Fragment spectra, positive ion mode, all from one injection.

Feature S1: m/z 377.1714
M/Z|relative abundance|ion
115.0392|5.4|C5H7O3+
116.0708|30.6|C5H10NO2+
120.0810|25.1|
121.0842|2.4|
138.0916|5.1|C8H12NO+
166.0866|7.9|C9H12NO2+
184.0971|86.6|C9H14NO3+ (C10H11NO3 lost)
185.1005|6.2|
211.1081|4.2|C10H15N2O3+ (C9H10O3 lost)
212.0920|100.0|C10H14NO4+ (C9H11NO2 lost)
213.0955|7.7|
216.1023|6.2|C13H14NO2+ (C6H11NO4 lost)
234.1128|5.6|C13H16NO3+ (C6H9NO3 lost)
244.0978|2.2|
262.1077|5.9|C14H16NO4+ (C5H9NO2 lost)
263.1394|3.5|
359.1607|50.7|C19H23N2O5+ (H2O lost)
360.1638|6.6|
Annotation: Likely formula C19H24N2O6 ([M+H]+, ion C19H25N2O6+). Class: Carboxylic acids and derivatives. Confidence 0.96. It comes off at 3.7 min.

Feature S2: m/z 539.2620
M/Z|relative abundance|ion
120.0809|7.6|
141.1024|16.9|C7H13N2O+
183.1243|25.9|C8H15N4O+
212.0920|15.2|C10H14NO4+
215.1187|6.0|C13H15N2O+
229.1552|8.3|C11H21N2O3+
242.1289|7.4|C14H16N3O+
243.1497|6.5|C15H19N2O+
270.1236|8.3|C15H16N3O2+
285.1714|16.1|C16H21N4O+
313.1678|6.4|
330.1928|6.3|C17H24N5O2+
339.1708|9.2|C20H23N2O3+
348.2036|29.3|C17H26N5O3+ (C10H9NO3 lost)
359.1611|9.3|
425.1905|9.9|
436.2235|10.6|C25H30N3O4+ (C2H5N3O2 lost)
439.2052|7.2|
478.2446|12.2|C26H32N5O4+ (CH3NO2 lost)
495.2720|100.0|C26H35N6O4+ (CO2 lost)
496.2752|23.4|
539.2681|36.3|C27H35N6O6+ (precursor)
Annotation: Likely formula C27H34N6O6 ([M+H]+, ion C27H35N6O6+). Class: Carboxylic acids and derivatives. Confidence 0.93. It comes off at 3.7 min.

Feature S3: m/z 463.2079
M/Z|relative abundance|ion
116.0707|3.4|
120.0809|5.5|
190.0864|5.0|C11H12NO2+
218.1180|5.8|C13H16NO2+
269.1500|4.3|C13H21N2O4+ (C10H10O4 lost)
270.1126|8.0|C16H16NO3+ (C7H15NO5 lost)
287.1394|7.2|C16H19N2O3+ (C7H12O5 lost)
303.1706|6.3|C17H23N2O3+ (C6H8O5 lost)
315.1343|29.2|C17H19N2O4+ (C6H12O4 lost)
316.1186|23.2|C17H18NO5+ (C6H13NO3 lost)
333.1449|100.0|C17H21N2O5+ (C6H10O3 lost)
334.1483|13.2|
350.2055|10.2|
353.1862|4.5|C21H25N2O3+ (C2H6O5 lost)
361.1397|6.5|C18H21N2O6+ (C5H10O2 lost)
371.1978|4.6|C21H27N2O4+ (C2H4O4 lost)
379.1505|83.8|C18H23N2O7+ (C5H8O lost)
380.1539|10.8|
399.1921|10.0|C22H27N2O5+ (CH2O2 + H2O lost)
417.2025|35.4|C22H29N2O6+ (CH2O2 lost)
418.2058|4.7|
463.2069|8.9|C23H31N2O8+ (precursor)
Annotation: Likely formula C23H30N2O8 ([M+H]+, ion C23H31N2O8+). Class: Carboxylic acids and derivatives. Confidence 0.85. It comes off at 3.6 min.

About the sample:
Organism: Bradyrhizobium sp. CF659
Mass spectrometer: Q Exactive
Extract: methanol-water (1:1)
Medium: R2A
Material: culture supernatant
Strain: Bradyrhizobium sp. CF659
Method: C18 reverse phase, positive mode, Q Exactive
Study: Populus trees 153 microbial isolates
Tags: Populus tree, Plant-microbiome
